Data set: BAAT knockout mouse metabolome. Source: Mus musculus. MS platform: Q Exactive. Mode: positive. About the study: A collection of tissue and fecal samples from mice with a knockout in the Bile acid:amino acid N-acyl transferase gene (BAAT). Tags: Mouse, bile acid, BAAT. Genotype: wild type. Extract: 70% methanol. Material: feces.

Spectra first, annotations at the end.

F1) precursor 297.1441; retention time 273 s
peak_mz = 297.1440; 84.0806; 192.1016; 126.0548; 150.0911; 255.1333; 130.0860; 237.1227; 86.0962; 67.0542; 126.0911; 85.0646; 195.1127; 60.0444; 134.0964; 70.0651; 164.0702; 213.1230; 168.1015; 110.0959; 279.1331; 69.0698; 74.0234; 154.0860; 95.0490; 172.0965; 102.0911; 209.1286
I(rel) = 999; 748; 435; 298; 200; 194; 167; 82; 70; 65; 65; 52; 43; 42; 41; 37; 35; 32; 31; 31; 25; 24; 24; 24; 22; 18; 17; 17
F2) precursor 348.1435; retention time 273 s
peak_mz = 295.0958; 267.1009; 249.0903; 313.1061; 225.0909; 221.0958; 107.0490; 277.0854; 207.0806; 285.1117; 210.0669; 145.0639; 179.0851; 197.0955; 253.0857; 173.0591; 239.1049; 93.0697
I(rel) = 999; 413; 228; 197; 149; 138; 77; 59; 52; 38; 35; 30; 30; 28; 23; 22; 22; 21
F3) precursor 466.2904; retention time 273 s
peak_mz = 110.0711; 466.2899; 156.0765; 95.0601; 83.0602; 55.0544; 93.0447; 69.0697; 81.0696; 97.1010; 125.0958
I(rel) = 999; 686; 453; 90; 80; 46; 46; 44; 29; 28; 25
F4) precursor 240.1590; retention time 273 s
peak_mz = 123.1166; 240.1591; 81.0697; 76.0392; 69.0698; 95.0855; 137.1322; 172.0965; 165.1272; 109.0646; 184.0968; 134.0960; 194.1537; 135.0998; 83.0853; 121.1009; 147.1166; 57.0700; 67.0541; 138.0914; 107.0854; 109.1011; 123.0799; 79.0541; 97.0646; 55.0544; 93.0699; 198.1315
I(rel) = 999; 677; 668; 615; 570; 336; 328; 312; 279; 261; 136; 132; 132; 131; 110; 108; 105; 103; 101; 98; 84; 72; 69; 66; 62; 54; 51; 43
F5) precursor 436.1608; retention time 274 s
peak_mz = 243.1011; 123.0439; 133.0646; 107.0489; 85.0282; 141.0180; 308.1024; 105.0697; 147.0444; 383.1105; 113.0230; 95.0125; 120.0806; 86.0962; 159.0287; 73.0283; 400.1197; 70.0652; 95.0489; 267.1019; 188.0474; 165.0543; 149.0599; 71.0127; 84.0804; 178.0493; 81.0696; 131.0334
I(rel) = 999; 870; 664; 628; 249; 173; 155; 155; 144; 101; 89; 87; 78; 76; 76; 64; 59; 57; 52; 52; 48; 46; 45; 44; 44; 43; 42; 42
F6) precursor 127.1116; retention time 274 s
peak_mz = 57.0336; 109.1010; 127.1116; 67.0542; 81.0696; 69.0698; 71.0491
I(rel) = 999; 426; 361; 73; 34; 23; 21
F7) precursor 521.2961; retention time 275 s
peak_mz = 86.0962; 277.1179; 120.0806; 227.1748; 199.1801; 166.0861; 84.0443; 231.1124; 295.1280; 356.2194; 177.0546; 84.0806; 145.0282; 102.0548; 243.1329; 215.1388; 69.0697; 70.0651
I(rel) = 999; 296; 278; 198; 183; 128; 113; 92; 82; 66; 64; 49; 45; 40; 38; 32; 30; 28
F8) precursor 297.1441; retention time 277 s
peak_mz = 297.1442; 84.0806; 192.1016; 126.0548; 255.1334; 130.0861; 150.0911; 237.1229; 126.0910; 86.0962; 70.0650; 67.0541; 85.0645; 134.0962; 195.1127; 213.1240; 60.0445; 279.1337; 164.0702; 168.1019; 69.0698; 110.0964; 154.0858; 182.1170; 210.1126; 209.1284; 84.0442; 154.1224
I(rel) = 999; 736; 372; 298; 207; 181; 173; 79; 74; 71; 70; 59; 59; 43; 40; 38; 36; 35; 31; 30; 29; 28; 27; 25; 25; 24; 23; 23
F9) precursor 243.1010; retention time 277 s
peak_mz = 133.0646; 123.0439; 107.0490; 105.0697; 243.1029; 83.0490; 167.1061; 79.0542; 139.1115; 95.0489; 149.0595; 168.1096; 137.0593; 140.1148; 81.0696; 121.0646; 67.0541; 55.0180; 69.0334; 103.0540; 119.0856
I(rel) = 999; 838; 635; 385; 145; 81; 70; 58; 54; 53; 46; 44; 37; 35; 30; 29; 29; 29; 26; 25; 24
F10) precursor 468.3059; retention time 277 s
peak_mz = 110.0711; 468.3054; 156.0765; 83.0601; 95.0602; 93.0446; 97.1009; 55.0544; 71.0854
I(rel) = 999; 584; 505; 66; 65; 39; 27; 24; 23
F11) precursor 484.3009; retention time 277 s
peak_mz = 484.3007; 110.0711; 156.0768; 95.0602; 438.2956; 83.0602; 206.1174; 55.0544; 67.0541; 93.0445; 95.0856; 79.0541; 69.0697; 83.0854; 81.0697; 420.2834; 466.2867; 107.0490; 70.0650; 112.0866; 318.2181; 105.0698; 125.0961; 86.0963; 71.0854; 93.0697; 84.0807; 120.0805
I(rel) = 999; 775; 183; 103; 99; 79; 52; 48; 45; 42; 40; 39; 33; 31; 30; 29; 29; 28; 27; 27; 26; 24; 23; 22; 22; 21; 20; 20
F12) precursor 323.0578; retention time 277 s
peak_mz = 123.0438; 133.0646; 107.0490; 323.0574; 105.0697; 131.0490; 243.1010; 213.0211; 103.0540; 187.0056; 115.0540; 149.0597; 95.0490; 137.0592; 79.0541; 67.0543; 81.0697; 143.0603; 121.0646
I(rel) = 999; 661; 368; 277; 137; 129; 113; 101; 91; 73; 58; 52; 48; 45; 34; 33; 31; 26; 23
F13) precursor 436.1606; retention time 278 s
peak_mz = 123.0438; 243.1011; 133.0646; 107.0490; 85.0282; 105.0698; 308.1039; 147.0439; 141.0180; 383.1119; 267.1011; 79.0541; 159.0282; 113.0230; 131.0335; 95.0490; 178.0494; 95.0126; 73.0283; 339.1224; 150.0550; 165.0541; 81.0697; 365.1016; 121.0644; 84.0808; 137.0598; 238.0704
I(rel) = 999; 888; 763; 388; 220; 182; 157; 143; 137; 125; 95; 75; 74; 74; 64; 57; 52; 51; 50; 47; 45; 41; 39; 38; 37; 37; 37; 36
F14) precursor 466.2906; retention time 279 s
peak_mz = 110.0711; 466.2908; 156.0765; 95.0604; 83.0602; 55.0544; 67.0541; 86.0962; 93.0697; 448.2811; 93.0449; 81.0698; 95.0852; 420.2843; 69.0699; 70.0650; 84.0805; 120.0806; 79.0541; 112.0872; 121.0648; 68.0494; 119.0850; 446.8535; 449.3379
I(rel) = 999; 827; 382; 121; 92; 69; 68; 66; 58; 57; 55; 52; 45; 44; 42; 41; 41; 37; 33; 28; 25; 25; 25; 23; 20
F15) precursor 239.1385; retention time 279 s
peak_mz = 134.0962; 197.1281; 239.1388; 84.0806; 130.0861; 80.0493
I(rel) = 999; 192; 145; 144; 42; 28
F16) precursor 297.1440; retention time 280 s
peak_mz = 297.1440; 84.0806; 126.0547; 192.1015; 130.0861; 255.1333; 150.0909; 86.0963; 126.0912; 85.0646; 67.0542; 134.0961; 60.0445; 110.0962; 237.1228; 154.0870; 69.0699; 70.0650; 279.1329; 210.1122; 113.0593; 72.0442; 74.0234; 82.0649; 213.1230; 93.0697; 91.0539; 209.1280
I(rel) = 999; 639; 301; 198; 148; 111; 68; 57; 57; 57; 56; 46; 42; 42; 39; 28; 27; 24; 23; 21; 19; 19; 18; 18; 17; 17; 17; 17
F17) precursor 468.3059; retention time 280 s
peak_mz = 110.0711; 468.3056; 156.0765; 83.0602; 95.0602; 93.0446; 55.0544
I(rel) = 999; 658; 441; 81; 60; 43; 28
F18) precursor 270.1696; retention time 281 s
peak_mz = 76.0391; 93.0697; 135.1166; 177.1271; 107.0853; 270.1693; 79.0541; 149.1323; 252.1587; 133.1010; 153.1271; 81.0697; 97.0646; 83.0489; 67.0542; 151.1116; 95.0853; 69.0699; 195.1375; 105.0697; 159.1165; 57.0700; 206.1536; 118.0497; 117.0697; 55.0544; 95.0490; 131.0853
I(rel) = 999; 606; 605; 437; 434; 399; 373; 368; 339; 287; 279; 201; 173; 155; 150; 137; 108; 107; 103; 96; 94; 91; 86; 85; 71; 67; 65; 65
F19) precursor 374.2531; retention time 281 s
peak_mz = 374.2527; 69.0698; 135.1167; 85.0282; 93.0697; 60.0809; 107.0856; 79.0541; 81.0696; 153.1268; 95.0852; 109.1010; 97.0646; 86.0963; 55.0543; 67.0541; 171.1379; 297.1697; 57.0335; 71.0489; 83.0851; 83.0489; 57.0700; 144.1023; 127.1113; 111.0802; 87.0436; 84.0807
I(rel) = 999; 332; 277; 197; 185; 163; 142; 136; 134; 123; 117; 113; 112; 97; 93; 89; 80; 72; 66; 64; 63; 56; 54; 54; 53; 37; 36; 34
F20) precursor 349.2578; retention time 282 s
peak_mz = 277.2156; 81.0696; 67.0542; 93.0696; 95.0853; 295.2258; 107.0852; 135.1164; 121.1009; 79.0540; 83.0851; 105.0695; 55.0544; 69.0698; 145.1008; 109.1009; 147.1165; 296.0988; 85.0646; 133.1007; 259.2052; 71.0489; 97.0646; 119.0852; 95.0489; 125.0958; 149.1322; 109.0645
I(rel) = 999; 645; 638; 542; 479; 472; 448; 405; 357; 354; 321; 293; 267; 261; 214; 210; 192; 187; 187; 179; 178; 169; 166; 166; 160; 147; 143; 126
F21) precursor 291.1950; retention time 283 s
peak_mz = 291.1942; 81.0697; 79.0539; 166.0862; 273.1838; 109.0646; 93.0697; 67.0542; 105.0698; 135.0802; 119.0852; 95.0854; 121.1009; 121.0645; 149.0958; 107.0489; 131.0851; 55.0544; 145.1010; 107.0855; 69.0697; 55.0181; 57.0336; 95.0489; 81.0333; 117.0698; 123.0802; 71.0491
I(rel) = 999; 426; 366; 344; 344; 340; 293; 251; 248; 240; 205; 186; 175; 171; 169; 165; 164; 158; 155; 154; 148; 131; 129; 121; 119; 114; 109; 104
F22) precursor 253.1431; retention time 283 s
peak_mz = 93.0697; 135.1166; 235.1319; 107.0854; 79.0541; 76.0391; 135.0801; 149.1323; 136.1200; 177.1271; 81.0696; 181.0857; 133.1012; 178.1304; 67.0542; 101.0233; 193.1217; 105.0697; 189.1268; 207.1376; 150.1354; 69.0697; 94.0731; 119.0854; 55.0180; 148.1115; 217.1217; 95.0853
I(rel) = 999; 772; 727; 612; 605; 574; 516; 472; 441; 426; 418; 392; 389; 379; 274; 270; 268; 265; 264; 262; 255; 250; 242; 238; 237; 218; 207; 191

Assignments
F1 (297.1441): Likely formula C14H20N2O5 ([M+H]+, ion C14H21N2O5+). Likely class: Carboxylic acids and derivatives.
Peaks: 60.0444 C2H6NO+; 67.0542 C5H7+; 70.0651 C4H8N+; 84.0806 C5H10N+; 85.0646 C5H9O+; 86.0962 C5H12N+; 110.0959 C7H12N+ loss of C7H9NO5; 126.0548 C6H8NO2+ loss of C8H13NO3; 126.0911 C7H12NO+ loss of C7H9NO4; 130.0860 C6H12NO2+ loss of C8H9NO3; 134.0964 C9H12N+ loss of C5H9NO5; 150.0911 C9H12NO+ loss of C5H9NO4; 164.0702 C9H10NO2+ loss of C5H11NO3; 168.1015 C9H14NO2+ loss of C5H7NO3; 192.1016 C11H14NO2+ loss of C3H7NO3; 195.1127 C10H15N2O2+ loss of C4H6O3; 213.1230 C10H17N2O3+ loss of C4H4O2; 237.1227 C12H17N2O3+ loss of C2H4O2; 255.1333 C12H19N2O4+ loss of C2H2O; 297.1440 C14H21N2O5+ precursor
F2 (348.1435): The ion is C18H22NO6+.
Peaks: 107.0490 C7H7O+; 207.0806 C15H11O+ loss of C3H11NO5; 221.0958 C16H13O+ loss of C2H9NO5; 225.0909 C15H13O2+ loss of C3H9NO4; 249.0903 C17H13O2+ loss of CH9NO4; 267.1009 C17H15O3+ loss of CH7NO3; 277.0854 C18H13O3+ loss of H9NO3; 295.0958 C18H15O4+ loss of 2 H2O + NH3; 313.1061 C18H17O5+ loss of H2O + NH3
F3 (466.2904): Ion formula probably C24H40N3O6+. Likely class: Carboxylic acids and derivatives.
Peaks: 55.0544 C4H7+; 69.0697 C5H9+; 83.0602 C4H7N2+; 93.0447 C5H5N2+; 95.0601 C5H7N2+; 110.0711 C5H8N3+; 156.0765 C6H10N3O2+; 466.2899 C24H40N3O6+ precursor
F4 (240.1590): Likely formula C13H21NO3 ([M+H]+, ion C13H22NO3+). Likely class: Carboxylic acids and derivatives.
Peaks: 55.0544 C4H7+ loss of C9H15NO3; 57.0700 C4H9+ loss of C9H13NO3; 67.0541 C5H7+ loss of C8H15NO3; 69.0698 C5H9+ loss of C8H13NO3; 76.0392 C2H6NO2+ loss of C11H16O; 79.0541 C6H7+ loss of C7H15NO3; 81.0697 C6H9+ loss of C7H13NO3; 83.0853 C6H11+ loss of C7H11NO3; 93.0699 C7H9+ loss of C6H13NO3; 95.0855 C7H11+ loss of C6H11NO3; 97.0646 C6H9O+ loss of C7H13NO2; 107.0854 C8H11+ loss of C5H11NO3; 109.0646 C7H9O+ loss of C6H13NO2; 109.1011 C8H13+ loss of C5H9NO3; 121.1009 C9H13+ loss of C4H9NO3; 123.0799 C8H11O+ loss of C5H11NO2; 123.1166 C9H15+ loss of C4H7NO3; 134.0960 C9H12N+ loss of C4H10O3; 137.1322 C10H17+ loss of C3H5NO3; 138.0914 C8H12NO+ loss of C5H10O2; 147.1166 C11H15+ loss of C2H7NO3; 165.1272 C11H17O+ loss of C2H5NO2; 172.0965 C8H14NO3+ loss of C5H8; 184.0968 C9H14NO3+ loss of C4H8; 194.1537 C12H20NO+ loss of CH2O2; 240.1591 C13H22NO3+ precursor
Chance of each structure for C13H21NO3 [M+H]+: CC(C)=CCCC(C)=CCC(=O)NCC(=O)O (in silico): 0.10; C=C(C)C(CC=C(C)C)CC(=O)NCC(=O)O (in silico): 0.04; none of these: 0.86
F5 (436.1608): Likely formula C21H22O9 ([M+NH4]+, ion C21H26NO9+). Likely class: Isoflavonoids.
Peaks: 71.0127 C3H3O2+; 73.0283 C3H5O2+; 81.0696 C6H9+; 85.0282 C4H5O2+; 95.0125 C5H3O2+; 95.0489 C6H7O+; 105.0697 C8H9+; 107.0489 C7H7O+; 113.0230 C5H5O3+; 123.0439 C7H7O2+; 131.0334 C5H7O4+; 133.0646 C9H9O+; 141.0180 C6H5O4+; 147.0444 C9H7O2+; 149.0599 C9H9O2+; 159.0287 C6H7O5+; 165.0543 C9H9O3+; 178.0493 C9H8NO3+; 243.1011 C15H15O3+ loss of C6H11NO6; 267.1019 C17H15O3+ loss of C4H11NO6; 383.1105 C21H19O7+ loss of 2 H2O + NH3
Chance of each structure for C21H22O9 [M+NH4]+: Equol 7-O-glucuronide, O=C(O)C1OC(Oc2ccc3c(c2)OCC(c2ccc(O)cc2)C3)C(O)C(O)C1O: 0.27; Equol 4'-O-glucuronide, O=C(O)C1OC(Oc2ccc(C3COc4cc(O)ccc4C3)cc2)C(O)C(O)C1O: 0.09; none of these: 0.64
F6 (127.1116): Likely formula C8H14O ([M+H]+, ion C8H15O+). Likely class: Organooxygen compounds.
Peaks: 57.0336 C3H5O+ loss of C5H10; 67.0542 C5H7+ loss of C3H8O; 109.1010 C8H13+ loss of H2O; 127.1116 C8H15O+ precursor
Chance of each structure for C8H14O [M+H]+: octenal, CCCCCC=CC=O: 0.48; oct-6-en-3-one, CC=CCCC(=O)CC: 0.07; 5-methylhept-2-enal, CCC(C)CC=CC=O: 0.03; none of these: 0.42
F7 (521.2961): Likely formula C26H40N4O7 ([M+H]+, ion C26H41N4O7+).
Peaks: 84.0443 C4H6NO+; 84.0806 C5H10N+; 86.0962 C5H12N+; 102.0548 C4H8NO2+; 120.0806 C8H10N+; 145.0282 C9H5O2+; 166.0861 C9H12NO2+; 177.0546 C10H9O3+; 199.1801 C11H23N2O+; 227.1748 C12H23N2O2+; 231.1124 C13H15N2O2+; 277.1179 C14H17N2O4+; 295.1280 C14H19N2O5+
Chance of each structure for C26H40N4O7 [M+H]+: CCC(C)C(N)C(=O)NC(C(=O)NC(CCC(=O)O)C(=O)NC(Cc1ccccc1)C(=O)O)C(C)CC (in silico): 0.11; CCC(C)C(N)C(=O)NC(CC(C)C)C(=O)NC(CCC(=O)O)C(=O)NC(Cc1ccccc1)C(=O)O (in silico): 0.04; CCC(C)C(NC(=O)C(N)CC(C)C)C(=O)NC(CCC(=O)O)C(=O)NC(Cc1ccccc1)C(=O)O (in silico): 0.04; none of these: 0.81
F8 (297.1441): Likely formula C14H20N2O5 ([M+H]+, ion C14H21N2O5+). Likely class: Carboxylic acids and derivatives.
Peaks: 60.0445 C2H6NO+; 67.0541 C5H7+; 70.0650 C4H8N+; 84.0806 C5H10N+; 85.0645 C5H9O+; 86.0962 C5H12N+; 126.0548 C6H8NO2+ loss of C8H13NO3; 126.0910 C7H12NO+ loss of C7H9NO4; 130.0861 C6H12NO2+ loss of C8H9NO3; 134.0962 C9H12N+ loss of C5H9NO5; 150.0911 C9H12NO+ loss of C5H9NO4; 164.0702 C9H10NO2+ loss of C5H11NO3; 168.1019 C9H14NO2+ loss of C5H7NO3; 192.1016 C11H14NO2+ loss of C3H7NO3; 195.1127 C10H15N2O2+ loss of C4H6O3; 213.1240 C10H17N2O3+ loss of C4H4O2; 237.1229 C12H17N2O3+ loss of C2H4O2; 255.1334 C12H19N2O4+ loss of C2H2O; 279.1337 C14H19N2O4+ loss of H2O; 297.1442 C14H21N2O5+ precursor
F9 (243.1010): Putatively Equol (C15H14O3, [M+H]+): Oc1ccc(C2COc3cc(O)ccc3C2)cc1. Class: Phenylpropanoids and polyketides / Isoflavonoids. Co-elutes with F5, which gives this ion as a fragment: possibly formed in the source.
Peaks: 79.0542 C6H7+ loss of C9H8O3; 95.0489 C6H7O+ (*c1ccc(O)cc1); 103.0540 C8H7+ loss of C7H8O3; 105.0697 C8H9+ loss of C7H6O3; 107.0490 C7H7O+ hydroxybenzyl; 121.0646 C8H9O+ loss of C7H6O2; 123.0439 C7H7O2+ loss of C8H8O; 133.0646 C9H9O+ loss of C6H6O2; 137.0593 C8H9O2+ loss of C7H6O; 149.0595 C9H9O2+ (*C1COc2cc(O)ccc2C1); 243.1029 C15H15O3+ precursor
F10 (468.3059): The ion is C24H42N3O6+. Likely class: Carboxylic acids and derivatives.
Peaks: 83.0601 C4H7N2+; 95.0602 C5H7N2+; 110.0711 C5H8N3+; 156.0765 C6H10N3O2+; 468.3054 C24H42N3O6+ precursor
F11 (484.3009): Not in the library, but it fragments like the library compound (CCCCCCCCCCCC(=O)NC(Cc1c[nH]cn1)C(=O)O) offset by +146.0579 = +C6H10O4. Ion C24H42N3O7+, neutral C24H41N3O7. The formula is firmer than the structure.
Peaks: 67.0541 C5H7+; 71.0854 C5H11+; 81.0697 C6H9+; 83.0602 C4H7N2+; 93.0445 C5H5N2+; 95.0602 C5H7N2+; 95.0856 C7H11+; 110.0711 C5H8N3+; 112.0866 C5H10N3+; 156.0768 C6H10N3O2+; 438.2956 C23H40N3O5+ loss of CH2O2; 484.3007 C24H42N3O7+ precursor
F12 (323.0578): Likely formula C15H14O6S ([M+H]+, ion C15H15O6S+).
Peaks: 95.0490 C6H7O+; 103.0540 C8H7+; 105.0697 C8H9+; 107.0490 C7H7O+; 115.0540 C9H7+; 123.0438 C7H7O2+; 131.0490 C9H7O+ loss of C6H8O5S; 133.0646 C9H9O+ loss of C6H6O5S; 137.0592 C8H9O2+ loss of C7H6O4S; 149.0597 C9H9O2+ loss of C6H6O4S; 187.0056 C7H7O4S+ loss of C8H8O2; 213.0211 C9H9O4S+ loss of C6H6O2; 243.1010 C15H15O3+ loss of SO3; 323.0574 C15H15O6S+ precursor
Chance of each structure for C15H14O6S [M+H]+: O=S(=O)(O)Oc1ccc(C2COc3cc(O)ccc3C2)cc1: 0.31; none of these: 0.69
F13 (436.1606): Likely formula C21H22O9 ([M+NH4]+, ion C21H26NO9+). Likely class: Isoflavonoids.
Peaks: 73.0283 C3H5O2+; 79.0541 C6H7+; 85.0282 C4H5O2+; 95.0126 C5H3O2+; 95.0490 C6H7O+; 105.0698 C8H9+; 107.0490 C7H7O+; 113.0230 C5H5O3+; 123.0438 C7H7O2+; 131.0335 C5H7O4+; 133.0646 C9H9O+; 141.0180 C6H5O4+; 147.0439 C9H7O2+; 150.0550 C8H8NO2+; 159.0282 C6H7O5+; 165.0541 C9H9O3+; 178.0494 C9H8NO3+; 243.1011 C15H15O3+ loss of C6H11NO6; 267.1011 C17H15O3+ loss of C4H11NO6; 308.1039 C19H16O4+•; 339.1224 C20H19O5+ loss of CH7NO4; 383.1119 C21H19O7+ loss of 2 H2O + NH3
Chance of each structure for C21H22O9 [M+NH4]+: Equol 7-O-glucuronide, O=C(O)C1OC(Oc2ccc3c(c2)OCC(c2ccc(O)cc2)C3)C(O)C(O)C1O: 0.27; Equol 4'-O-glucuronide, O=C(O)C1OC(Oc2ccc(C3COc4cc(O)ccc4C3)cc2)C(O)C(O)C1O: 0.09; none of these: 0.64
F14 (466.2906): Ion formula probably C24H40N3O6+. Likely class: Carboxylic acids and derivatives.
Peaks: 55.0544 C4H7+; 67.0541 C5H7+; 69.0699 C5H9+; 70.0650 C4H8N+; 81.0698 C6H9+; 83.0602 C4H7N2+; 84.0805 C5H10N+; 86.0962 C5H12N+; 93.0449 C5H5N2+; 93.0697 C7H9+; 95.0604 C5H7N2+; 95.0852 C7H11+; 110.0711 C5H8N3+; 156.0765 C6H10N3O2+; 420.2843 C23H38N3O4+ loss of CH2O2; 448.2811 C24H38N3O5+ loss of H2O; 466.2908 C24H40N3O6+ precursor
F15 (239.1385): The ion is C12H19N2O3+. Likely class: Carboxylic acids and derivatives.
Peaks: 84.0806 C5H10N+ loss of C7H9NO3; 130.0861 C6H12NO2+ loss of C6H7NO; 134.0962 C9H12N+ loss of C3H7NO3; 197.1281 C10H17N2O2+ loss of C2H2O; 239.1388 C12H19N2O3+ precursor
F16 (297.1440): Likely formula C14H20N2O5 ([M+H]+, ion C14H21N2O5+). Likely class: Carboxylic acids and derivatives.
Peaks: 60.0445 C2H6NO+; 67.0542 C5H7+; 69.0699 C5H9+; 84.0806 C5H10N+; 85.0646 C5H9O+; 86.0963 C5H12N+; 110.0962 C7H12N+ loss of C7H9NO5; 126.0547 C6H8NO2+ loss of C8H13NO3; 126.0912 C7H12NO+ loss of C7H9NO4; 130.0861 C6H12NO2+ loss of C8H9NO3; 134.0961 C9H12N+ loss of C5H9NO5; 150.0909 C9H12NO+ loss of C5H9NO4; 192.1015 C11H14NO2+ loss of C3H7NO3; 237.1228 C12H17N2O3+ loss of C2H4O2; 255.1333 C12H19N2O4+ loss of C2H2O; 297.1440 C14H21N2O5+ precursor
Chance of each structure for C14H20N2O5 [M+H]+: CC(=O)NC(CCCCn1cc(O)c(=O)cc1C)C(=O)O (in silico): 0.10; CC(=O)NC(CCCCn1ccc(=O)c(O)c1C)C(=O)O (in silico): 0.07; none of these: 0.83
F17 (468.3059): The ion is C24H42N3O6+. Likely class: Carboxylic acids and derivatives.
Peaks: 83.0602 C4H7N2+; 93.0446 C5H5N2+; 95.0602 C5H7N2+; 110.0711 C5H8N3+; 156.0765 C6H10N3O2+; 468.3056 C24H42N3O6+ precursor
F18 (270.1696): The ion is C14H24NO4+. Likely class: Carboxylic acids and derivatives.
Peaks: 55.0544 C4H7+; 57.0700 C4H9+; 67.0542 C5H7+; 69.0699 C5H9+; 76.0391 C2H6NO2+ loss of C12H18O2; 79.0541 C6H7+ loss of C8H17NO4; 81.0697 C6H9+ loss of C8H15NO4; 83.0489 C5H7O+ loss of C9H17NO3; 93.0697 C7H9+ loss of C7H15NO4; 95.0490 C6H7O+ loss of C8H17NO3; 95.0853 C7H11+ loss of C7H13NO4; 97.0646 C6H9O+ loss of C8H15NO3; 105.0697 C8H9+ loss of C6H15NO4; 107.0853 C8H11+ loss of C6H13NO4; 117.0697 C9H9+ loss of C5H15NO4; 118.0497 C4H8NO3+ loss of C10H16O; 131.0853 C10H11+ loss of C4H13NO4; 133.1010 C10H13+ loss of C4H11NO4; 135.1166 C10H15+ loss of C4H9NO4; 149.1323 C11H17+ loss of C3H7NO4; 151.1116 C10H15O+ loss of C4H9NO3; 153.1271 C10H17O+ loss of C4H7NO3; 159.1165 C12H15+ loss of C2H9NO4; 177.1271 C12H17O+ loss of C2H7NO3; 195.1375 C12H19O2+ loss of C2H5NO2; 206.1536 C13H20NO+ loss of CH2O2 + H2O; 252.1587 C14H22NO3+ loss of H2O; 270.1693 C14H24NO4+ precursor
F19 (374.2531): Fragments are those of a acylcarnitine. Mass fits CAR 12:1;O2, C19H35NO6, as [M+H]+.
Peaks: 55.0543 C4H7+; 57.0335 C3H5O+; 57.0700 C4H9+; 60.0809 C3H10N+; 67.0541 C5H7+; 69.0698 C5H9+; 71.0489 C4H7O+; 79.0541 C6H7+; 81.0696 C6H9+; 83.0489 C5H7O+; 83.0851 C6H11+; 84.0807 C5H10N+; 85.0282 C4H5O2+; 86.0963 C5H12N+; 87.0436 C4H7O2+; 93.0697 C7H9+; 95.0852 C7H11+; 97.0646 C6H9O+; 107.0856 C8H11+; 109.1010 C8H13+; 111.0802 C7H11O+; 127.1113 C8H15O+; 135.1167 C10H15+; 144.1023 C7H14NO2+; 153.1268 C10H17O+; 171.1379 C10H19O2+; 297.1697 C16H25O5+ loss of C3H11NO; 374.2527 C19H36NO6+ precursor
F20 (349.2578): Likely formula C18H36O6 ([M+H]+, ion C18H37O6+). Likely class: Fatty Acyls.
Peaks: 55.0544 C4H7+; 67.0542 C5H7+; 69.0698 C5H9+; 71.0489 C4H7O+; 79.0540 C6H7+; 81.0696 C6H9+; 83.0851 C6H11+; 85.0646 C5H9O+; 93.0696 C7H9+; 95.0489 C6H7O+; 95.0853 C7H11+; 97.0646 C6H9O+; 105.0695 C8H9+; 107.0852 C8H11+; 109.0645 C7H9O+; 109.1009 C8H13+; 119.0852 C9H11+; 121.1009 C9H13+; 125.0958 C8H13O+; 133.1007 C10H13+; 135.1164 C10H15+; 145.1008 C11H13+; 147.1165 C11H15+; 149.1322 C11H17+; 259.2052 C18H27O+ loss of H10O5; 277.2156 C18H29O2+ loss of H8O4; 295.2258 C18H31O3+ loss of 3 H2O
Chance of each structure for C18H36O6 [M+H]+: 9,10,12,13-Tetrahydroxyoctadecanoic acid, CCCCCC(O)C(O)CC(O)C(O)CCCCCCCC(=O)O: 0.19; O=C(O)CCCCCCCC(O)CCC(O)C(O)CCCCCO (in silico): 0.05; none of these: 0.76
F21 (291.1950): The ion is C18H27O3+.
Peaks: 55.0181 C3H3O+; 55.0544 C4H7+; 57.0336 C3H5O+; 67.0542 C5H7+; 69.0697 C5H9+; 71.0491 C4H7O+; 79.0539 C6H7+; 81.0333 C5H5O+; 81.0697 C6H9+; 93.0697 C7H9+ loss of C11H18O3; 95.0489 C6H7O+ loss of C12H20O2; 95.0854 C7H11+ loss of C11H16O3; 105.0698 C8H9+ loss of C10H18O3; 107.0489 C7H7O+ loss of C11H20O2; 107.0855 C8H11+ loss of C10H16O3; 109.0646 C7H9O+ loss of C11H18O2; 117.0698 C9H9+ loss of C9H18O3; 119.0852 C9H11+ loss of C9H16O3; 121.0645 C8H9O+ loss of C10H18O2; 121.1009 C9H13+ loss of C9H14O3; 123.0802 C8H11O+ loss of C10H16O2; 131.0851 C10H11+ loss of C8H16O3; 135.0802 C9H11O+ loss of C9H16O2; 145.1010 C11H13+ loss of C7H14O3; 149.0958 C10H13O+ loss of C8H14O2; 273.1838 C18H25O2+ loss of H2O; 291.1942 C18H27O3+ precursor
F22 (253.1431): The ion is C14H21O4+.
Peaks: 55.0180 C3H3O+ loss of C11H18O3; 67.0542 C5H7+ loss of C9H14O4; 69.0697 C5H9+ loss of C9H12O4; 79.0541 C6H7+ loss of C8H14O4; 81.0696 C6H9+ loss of C8H12O4; 93.0697 C7H9+ loss of C7H12O4; 95.0853 C7H11+ loss of C7H10O4; 101.0233 C4H5O3+ loss of C10H16O; 105.0697 C8H9+ loss of C6H12O4; 107.0854 C8H11+ loss of C6H10O4; 119.0854 C9H11+ loss of C5H10O4; 133.1012 C10H13+ loss of C4H8O4; 135.0801 C9H11O+ loss of C5H10O3; 135.1166 C10H15+ loss of C4H6O4; 149.1323 C11H17+ loss of C3H4O4; 177.1271 C12H17O+ loss of C2H4O3; 181.0857 C10H13O3+ loss of C4H8O; 189.1268 C13H17O+ loss of CH2O2 + H2O; 193.1217 C12H17O2+ loss of C2H4O2; 207.1376 C13H19O2+ loss of CH2O2; 217.1217 C14H17O2+ loss of 2 H2O; 235.1319 C14H19O3+ loss of H2O
